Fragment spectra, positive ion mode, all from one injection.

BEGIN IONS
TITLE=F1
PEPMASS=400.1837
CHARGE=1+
400.1837 100 precursor
396.3243 1
382.1721 4 C19H25N3NaO4+ loss of H2O
356.1584 7 C17H23N3NaO4+ loss of C2H4O
309.1285 19 C12H20N3NaO5+•
265.1009 5
253.1156 2 C10H18N2NaO4+ loss of C9H9NO
251.0993 2 C10H16N2NaO4+ loss of C9H11NO
226.2097 1
210.0741 2 C8H13NNaO4+ loss of C11H14N2O
86.0964 1 C5H12N+
72.0808 2 C4H10N+
70.0651 1 C4H8N+
END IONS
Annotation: C19H27N3NaO5+; most likely C19H27N3O5 as [M+Na]+. No structure assigned. Another ion of the same compound would help confirm this. Eluted at 2.7 min.

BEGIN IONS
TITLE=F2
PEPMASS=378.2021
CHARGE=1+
378.2013 4 precursor
360.1922 3
291.1334 5 C15H19N2O4+ loss of C4H9NO
245.1272 11
231.1337 54 C10H19N2O4+ loss of C9H9NO
217.1337 23 C13H17N2O+ loss of C6H11NO4
213.1231 4 C10H17N2O3+ loss of C9H11NO2
142.8665 2
134.0810 14 C5H12NO3+
120.0806 35 C8H10N+
116.0704 4
98.0603 3
84.0800 3
82.9155 2
74.0599 2
70.0654 100 C4H8N+
57.0095 2
END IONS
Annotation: C19H28N3O5+; most likely C19H27N3O5 as [M+H]+. No structure assigned. Eluted at 2.7 min.

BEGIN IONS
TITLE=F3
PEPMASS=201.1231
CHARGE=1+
173.1285 9 C8H17N2O2+ loss of CO
138.0913 7 C8H12NO+ loss of CH5NO2
128.1069 31 C7H14NO+ loss of C2H3NO2
111.0915 3
74.0603 15 C3H8NO+ loss of C6H9NO2
73.0844 2
72.0810 100 C4H10N+ loss of C5H7NO3
55.0546 4 C4H7+ loss of C5H10N2O3
END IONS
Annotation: The ion is C9H17N2O3+. Likely class: Carboxylic acids and derivatives. Eluted at 2.4 min.

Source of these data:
Organism or sample type: Mus musculus
Mass spectrometer: Q Exactive
Preparation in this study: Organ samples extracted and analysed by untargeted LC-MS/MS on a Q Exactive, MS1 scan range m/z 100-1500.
Sex: female
Study: ABX 3D Mouse Plates 22-28
